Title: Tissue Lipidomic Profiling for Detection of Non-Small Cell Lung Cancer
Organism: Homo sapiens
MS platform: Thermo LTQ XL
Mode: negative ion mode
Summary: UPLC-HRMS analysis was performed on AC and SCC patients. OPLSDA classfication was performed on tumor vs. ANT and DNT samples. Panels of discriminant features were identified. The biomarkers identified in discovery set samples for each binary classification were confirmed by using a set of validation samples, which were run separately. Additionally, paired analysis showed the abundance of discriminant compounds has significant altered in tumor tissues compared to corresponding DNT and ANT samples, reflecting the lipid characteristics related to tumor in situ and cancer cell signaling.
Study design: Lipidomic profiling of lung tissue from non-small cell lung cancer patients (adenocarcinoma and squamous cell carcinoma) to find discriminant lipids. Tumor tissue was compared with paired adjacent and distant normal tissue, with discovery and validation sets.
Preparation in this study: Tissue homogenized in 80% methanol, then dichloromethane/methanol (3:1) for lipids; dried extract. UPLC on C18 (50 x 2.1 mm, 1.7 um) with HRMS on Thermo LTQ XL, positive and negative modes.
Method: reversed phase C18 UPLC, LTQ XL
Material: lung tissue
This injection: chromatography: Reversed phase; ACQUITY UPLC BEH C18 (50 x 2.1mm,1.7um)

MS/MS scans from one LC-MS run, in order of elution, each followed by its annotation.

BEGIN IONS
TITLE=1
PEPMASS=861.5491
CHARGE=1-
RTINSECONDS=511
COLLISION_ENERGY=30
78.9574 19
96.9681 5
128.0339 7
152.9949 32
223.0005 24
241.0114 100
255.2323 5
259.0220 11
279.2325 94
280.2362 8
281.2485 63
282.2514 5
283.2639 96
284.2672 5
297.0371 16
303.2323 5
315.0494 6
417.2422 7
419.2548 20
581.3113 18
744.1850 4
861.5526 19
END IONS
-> PI 36:2, C45H83O13P, [M-H]-; phosphatidylinositol by its class-specific fragments.
Fragment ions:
- 152.9949 C3H6O5P-
- 223.0005 C6H8O7P-
- 241.0114 C6H10O8P-
- 255.2323 C16H31O2-
- 259.0220 C6H12O9P-
- 279.2325 C18H31O2-
- 281.2485 C18H33O2-
- 283.2639 C18H35O2-
- 297.0371 C9H14O9P-
- 303.2323 C20H31O2-
- 419.2548 C21H40O6P-
- 581.3113 C27H50O11P-
- 861.5526 C45H82O13P- precursor

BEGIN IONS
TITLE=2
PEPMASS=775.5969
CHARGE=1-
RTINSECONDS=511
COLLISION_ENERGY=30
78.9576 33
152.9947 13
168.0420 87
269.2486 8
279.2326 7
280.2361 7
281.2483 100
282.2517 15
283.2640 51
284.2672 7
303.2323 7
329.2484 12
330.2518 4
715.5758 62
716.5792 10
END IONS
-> sphingomyelin; SM 36:1;O2; C41H83N2O6P; [M+HCOO]-. Sum composition; the individual chains are not resolved.
Fragment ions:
- 168.0420 C4H11NO4P-
- 269.2486 C17H33O2-
- 279.2326 C18H31O2-
- 281.2483 C18H33O2-
- 283.2640 C18H35O2-
- 303.2323 C20H31O2-
- 329.2484 C22H33O2-
- 715.5758 C40H80N2O6P- (loss of C2H4O2)

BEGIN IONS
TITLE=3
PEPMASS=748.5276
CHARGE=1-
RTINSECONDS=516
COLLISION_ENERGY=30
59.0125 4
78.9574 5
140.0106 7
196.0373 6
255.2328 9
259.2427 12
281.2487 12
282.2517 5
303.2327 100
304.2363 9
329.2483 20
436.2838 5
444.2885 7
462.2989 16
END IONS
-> C43H75NO7P-; most likely C43H76NO7P as [M-H]-. No structure assigned. Likely class: Glycerophospholipids. Estimated probability 0.98.
Fragment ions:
- 196.0373 C5H11NO5P-
- 255.2328 C16H31O2-
- 259.2427 C19H31-
- 281.2487 C18H33O2-
- 303.2327 C20H31O2-
- 329.2483 C22H33O2-
- 436.2838 C21H43NO6P-
- 444.2885 C23H43NO5P-
- 462.2989 C23H45NO6P-

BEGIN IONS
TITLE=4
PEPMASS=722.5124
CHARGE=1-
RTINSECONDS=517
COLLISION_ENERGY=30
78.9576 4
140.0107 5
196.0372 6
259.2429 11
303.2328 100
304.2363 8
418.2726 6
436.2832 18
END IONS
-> C41H73NO7P-; most likely C41H74NO7P as [M-H]-. No structure assigned. Likely class: Glycerophospholipids. Estimated probability 1.00.
Fragment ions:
- 140.0107 C2H7NO4P-
- 196.0372 C5H11NO5P-
- 259.2429 C19H31-
- 303.2328 C20H31O2-
- 418.2726 C21H41NO5P-
- 436.2832 C21H43NO6P-

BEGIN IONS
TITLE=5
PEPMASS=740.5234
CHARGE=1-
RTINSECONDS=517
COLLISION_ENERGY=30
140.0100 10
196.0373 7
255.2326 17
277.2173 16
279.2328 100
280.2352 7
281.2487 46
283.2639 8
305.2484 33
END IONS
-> Fragments are those of a phosphatidylethanolamine. Mass fits PE 36:3, C41H76NO8P, as [M-H]-. Only the total of carbons and double bonds is known.
Fragment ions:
- 196.0373 C5H11NO5P-
- 255.2326 C16H31O2-
- 277.2173 C18H29O2-
- 279.2328 C18H31O2-
- 281.2487 C18H33O2-
- 283.2639 C18H35O2-
- 305.2484 C20H33O2-

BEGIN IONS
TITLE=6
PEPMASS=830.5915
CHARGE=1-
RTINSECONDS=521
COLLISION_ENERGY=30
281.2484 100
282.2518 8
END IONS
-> C45H85NO10P-; most likely C44H84NO8P as [M+HCOO]-. No structure assigned. Likely class: Glycerophospholipids. Estimated probability 0.94.
Fragment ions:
- 281.2484 C18H33O2-

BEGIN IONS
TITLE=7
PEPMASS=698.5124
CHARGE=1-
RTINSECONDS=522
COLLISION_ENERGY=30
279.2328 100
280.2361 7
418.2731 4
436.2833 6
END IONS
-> Ion formula C39H73NO7P-; adduct and structure open. Likely class: Glycerophospholipids. Estimated probability 1.00.
Fragment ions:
- 279.2328 C18H31O2-
- 418.2731 C21H41NO5P-
- 436.2833 C21H43NO6P-

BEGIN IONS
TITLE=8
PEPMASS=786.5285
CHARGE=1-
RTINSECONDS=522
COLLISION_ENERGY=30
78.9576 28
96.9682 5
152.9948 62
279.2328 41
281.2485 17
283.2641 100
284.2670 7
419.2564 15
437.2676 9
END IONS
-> Ion formula C42H77NO10P-; adduct and structure open. Likely class: Glycerophospholipids. Estimated probability 1.00.
Fragment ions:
- 152.9948 C3H6O5P-
- 279.2328 C18H31O2-
- 281.2485 C18H33O2-
- 283.2641 C18H35O2-
- 419.2564 C21H40O6P-
- 437.2676 C21H42O7P-

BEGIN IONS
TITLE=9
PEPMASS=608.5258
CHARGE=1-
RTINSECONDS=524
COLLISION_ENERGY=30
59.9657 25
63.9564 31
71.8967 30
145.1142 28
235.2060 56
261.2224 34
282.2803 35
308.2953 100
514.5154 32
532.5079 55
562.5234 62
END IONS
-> Ion formula C37H70NO5-; adduct and structure open. Estimated probability 0.95.
Fragment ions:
- 235.2060 C16H27O-
- 261.2224 C18H29O-
- 282.2803 C18H36NO-
- 308.2953 C20H38NO-
- 532.5079 C35H66NO2- (loss of C2H4O3)

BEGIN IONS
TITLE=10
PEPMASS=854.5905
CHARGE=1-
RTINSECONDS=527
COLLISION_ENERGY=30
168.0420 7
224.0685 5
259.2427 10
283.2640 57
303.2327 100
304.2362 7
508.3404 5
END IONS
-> Lipid PC 38:4 (C46H84NO8P, [M+HCOO]-); chains and positions are not fixed. Estimated probability 0.97.
Fragment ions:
- 168.0420 C4H11NO4P-
- 224.0685 C7H15NO5P-
- 259.2427 C19H31-
- 283.2640 C18H35O2-
- 303.2327 C20H31O2-
- 508.3404 C25H51NO7P-

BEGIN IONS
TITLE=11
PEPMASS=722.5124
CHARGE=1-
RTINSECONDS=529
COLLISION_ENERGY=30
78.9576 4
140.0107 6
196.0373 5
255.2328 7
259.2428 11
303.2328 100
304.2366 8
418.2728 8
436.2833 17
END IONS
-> C41H73NO7P-; most likely C41H74NO7P as [M-H]-. No structure assigned. Likely class: Glycerophospholipids. Estimated probability 0.99.
Fragment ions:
- 140.0107 C2H7NO4P-
- 196.0373 C5H11NO5P-
- 255.2328 C16H31O2-
- 259.2428 C19H31-
- 303.2328 C20H31O2-
- 418.2728 C21H41NO5P-
- 436.2833 C21H43NO6P-

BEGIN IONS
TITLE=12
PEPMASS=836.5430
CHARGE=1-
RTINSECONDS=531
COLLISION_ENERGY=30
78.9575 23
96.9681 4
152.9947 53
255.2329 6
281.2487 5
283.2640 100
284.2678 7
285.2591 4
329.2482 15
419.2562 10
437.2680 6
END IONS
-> Ion formula C46H79NO10P-; adduct and structure open. Likely class: Glycerophospholipids. Estimated probability 1.00.
Fragment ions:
- 152.9947 C3H6O5P-
- 255.2329 C16H31O2-
- 281.2487 C18H33O2-
- 283.2640 C18H35O2-
- 285.2591 C21H33-
- 329.2482 C22H33O2-
- 419.2562 C21H40O6P-

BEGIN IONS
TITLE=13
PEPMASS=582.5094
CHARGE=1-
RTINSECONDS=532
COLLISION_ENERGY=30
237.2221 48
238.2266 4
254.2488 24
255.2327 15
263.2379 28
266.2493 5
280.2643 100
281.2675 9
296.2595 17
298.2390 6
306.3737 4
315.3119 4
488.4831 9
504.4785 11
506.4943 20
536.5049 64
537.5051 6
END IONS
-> Ion formula C35H68NO5-; adduct and structure open. Likely class: Sphingolipids. Estimated probability 1.00.
Fragment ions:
- 237.2221 C16H29O-
- 254.2488 C16H32NO-
- 255.2327 C16H31O2-
- 263.2379 C18H31O-
- 266.2493 C17H32NO-
- 280.2643 C18H34NO-
- 296.2595 C18H34NO2-
- 298.2390 C17H32NO3-
- 488.4831 C33H62NO- (loss of C2H6O4)
- 504.4785 C33H62NO2- (loss of C2H6O3)
- 506.4943 C33H64NO2- (loss of C2H4O3)
- 536.5049 C34H66NO3- (loss of CH2O2)

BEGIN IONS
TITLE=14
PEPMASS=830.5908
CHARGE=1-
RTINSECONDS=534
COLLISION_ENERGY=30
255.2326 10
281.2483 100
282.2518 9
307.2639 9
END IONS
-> C45H85NO10P-; most likely C44H84NO8P as [M+HCOO]-. No structure assigned. Likely class: Glycerophospholipids. Estimated probability 0.93.
Fragment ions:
- 255.2326 C16H31O2-
- 281.2483 C18H33O2-
- 307.2639 C20H35O2-

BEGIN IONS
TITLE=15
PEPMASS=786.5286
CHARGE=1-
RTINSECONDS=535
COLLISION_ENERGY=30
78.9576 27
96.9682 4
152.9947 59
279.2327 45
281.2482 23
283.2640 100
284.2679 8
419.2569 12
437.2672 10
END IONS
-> Ion formula C42H77NO10P-; adduct and structure open. Likely class: Glycerophospholipids. Estimated probability 1.00.
Fragment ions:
- 152.9947 C3H6O5P-
- 279.2327 C18H31O2-
- 281.2482 C18H33O2-
- 283.2640 C18H35O2-
- 437.2672 C21H42O7P-

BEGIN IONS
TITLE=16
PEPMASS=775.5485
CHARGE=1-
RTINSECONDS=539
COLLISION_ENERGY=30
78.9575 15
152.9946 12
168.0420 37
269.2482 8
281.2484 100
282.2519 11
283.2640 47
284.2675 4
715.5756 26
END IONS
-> Level 3: PG 18:0_18:1 | C42H81O10P | [M-H]-.
Fragment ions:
- 168.0420 C8H8O4-•
- 269.2482 C17H33O2-
- 281.2484 C18H33O2-
- 283.2640 C18H35O2-

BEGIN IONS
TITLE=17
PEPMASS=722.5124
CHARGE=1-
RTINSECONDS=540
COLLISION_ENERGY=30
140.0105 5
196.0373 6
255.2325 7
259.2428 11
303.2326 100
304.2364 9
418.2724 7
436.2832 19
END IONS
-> C41H73NO7P-; most likely C41H74NO7P as [M-H]-. No structure assigned. Likely class: Glycerophospholipids. Estimated probability 0.99.
Fragment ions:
- 196.0373 C5H11NO5P-
- 255.2325 C16H31O2-
- 259.2428 C19H31-
- 303.2326 C20H31O2-
- 418.2724 C21H41NO5P-
- 436.2832 C21H43NO6P-

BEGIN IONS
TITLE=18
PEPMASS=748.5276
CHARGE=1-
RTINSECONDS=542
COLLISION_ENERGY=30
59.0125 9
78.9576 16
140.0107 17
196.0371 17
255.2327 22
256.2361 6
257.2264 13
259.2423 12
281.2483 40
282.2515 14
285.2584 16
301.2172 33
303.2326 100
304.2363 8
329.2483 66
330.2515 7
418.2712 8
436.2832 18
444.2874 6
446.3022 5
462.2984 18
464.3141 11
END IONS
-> C43H75NO7P-; most likely C43H76NO7P as [M-H]-. No structure assigned. Likely class: Glycerophospholipids. Estimated probability 0.96.
Fragment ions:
- 140.0107 C2H7NO4P-
- 196.0371 C5H11NO5P-
- 255.2327 C16H31O2-
- 257.2264 C19H29-
- 259.2423 C19H31-
- 281.2483 C18H33O2-
- 285.2584 C21H33-
- 301.2172 C20H29O2-
- 303.2326 C20H31O2-
- 329.2483 C22H33O2-
- 418.2712 C21H41NO5P-
- 436.2832 C21H43NO6P-
- 444.2874 C23H43NO5P-
- 446.3022 C23H45NO5P-
- 462.2984 C23H45NO6P-
- 464.3141 C23H47NO6P-

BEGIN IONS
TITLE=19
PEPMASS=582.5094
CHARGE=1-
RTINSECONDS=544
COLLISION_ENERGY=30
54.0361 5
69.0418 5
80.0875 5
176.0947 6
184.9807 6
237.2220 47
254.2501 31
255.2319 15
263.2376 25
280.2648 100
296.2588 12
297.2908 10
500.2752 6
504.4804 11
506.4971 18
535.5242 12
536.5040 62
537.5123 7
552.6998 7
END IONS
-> Ion formula C35H68NO5-; adduct and structure open. Likely class: Sphingolipids. Estimated probability 1.00.
Fragment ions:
- 237.2220 C16H29O-
- 255.2319 C16H31O2-
- 263.2376 C18H31O-
- 280.2648 C18H34NO-
- 296.2588 C18H34NO2-
- 536.5040 C34H66NO3- (loss of CH2O2)

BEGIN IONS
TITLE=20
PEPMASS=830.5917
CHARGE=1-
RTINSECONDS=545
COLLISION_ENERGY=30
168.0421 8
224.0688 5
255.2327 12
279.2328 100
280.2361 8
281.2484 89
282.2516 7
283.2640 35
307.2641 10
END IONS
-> C45H85NO10P-; most likely C44H84NO8P as [M+HCOO]-. No structure assigned. Likely class: Glycerophospholipids. Estimated probability 0.95.
Fragment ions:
- 168.0421 C4H11NO4P-
- 224.0688 C7H15NO5P-
- 255.2327 C16H31O2-
- 279.2328 C18H31O2-
- 281.2484 C18H33O2-
- 283.2640 C18H35O2-
- 307.2641 C20H35O2-

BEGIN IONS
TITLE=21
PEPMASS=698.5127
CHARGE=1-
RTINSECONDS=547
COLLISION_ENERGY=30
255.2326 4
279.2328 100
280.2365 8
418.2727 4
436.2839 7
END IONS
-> C39H73NO7P-; most likely C39H74NO7P as [M-H]-. No structure assigned. Likely class: Glycerophospholipids. Estimated probability 0.99.
Fragment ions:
- 255.2326 C16H31O2-
- 279.2328 C18H31O2-
- 418.2727 C21H41NO5P-
- 436.2839 C21H43NO6P-

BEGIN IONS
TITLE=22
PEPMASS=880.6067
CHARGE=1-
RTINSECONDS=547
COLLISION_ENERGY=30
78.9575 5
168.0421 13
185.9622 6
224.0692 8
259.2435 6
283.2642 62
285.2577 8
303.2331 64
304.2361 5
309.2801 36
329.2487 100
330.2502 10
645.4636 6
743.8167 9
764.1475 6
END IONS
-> Ion formula C49H87NO10P-; adduct and structure open. Likely class: Glycerophospholipids. Estimated probability 1.00.
Fragment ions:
- 168.0421 C4H11NO4P-
- 224.0692 C7H15NO5P-
- 259.2435 C19H31-
- 283.2642 C18H35O2-
- 285.2577 C21H33-
- 303.2331 C20H31O2-
- 309.2801 C20H37O2-
- 329.2487 C22H33O2-
- 645.4636 C39H66O5P-

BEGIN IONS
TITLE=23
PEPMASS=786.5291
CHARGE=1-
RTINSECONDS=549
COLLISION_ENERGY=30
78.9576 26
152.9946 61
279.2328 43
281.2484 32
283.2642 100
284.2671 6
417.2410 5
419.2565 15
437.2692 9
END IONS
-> Ion formula C42H77NO10P-; adduct and structure open. Likely class: Glycerophospholipids. Estimated probability 1.00.
Fragment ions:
- 279.2328 C18H31O2-
- 281.2484 C18H33O2-
- 283.2642 C18H35O2-
- 417.2410 C21H38O6P-
- 419.2565 C21H40O6P-

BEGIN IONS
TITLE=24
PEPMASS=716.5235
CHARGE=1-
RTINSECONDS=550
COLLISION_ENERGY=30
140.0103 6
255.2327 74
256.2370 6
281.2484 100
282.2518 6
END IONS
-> phosphatidylethanolamine; PE 16:0_18:1; C39H76NO8P; [M-H]-. Chain lengths come from the fragments; sn-positions and double-bond positions are open.
Fragment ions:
- 255.2327 C16H31O2-
- 281.2484 C18H33O2-

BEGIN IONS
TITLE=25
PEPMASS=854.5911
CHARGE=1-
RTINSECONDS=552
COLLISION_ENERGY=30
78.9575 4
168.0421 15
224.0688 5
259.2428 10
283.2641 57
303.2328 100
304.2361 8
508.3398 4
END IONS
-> Lipid PC 38:4 (C46H84NO8P, [M+HCOO]-); chains and positions are not fixed. Estimated probability 0.94.
Fragment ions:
- 168.0421 C4H11NO4P-
- 224.0688 C7H15NO5P-
- 259.2428 C19H31-
- 283.2641 C18H35O2-
- 303.2328 C20H31O2-
- 508.3398 C25H51NO7P-
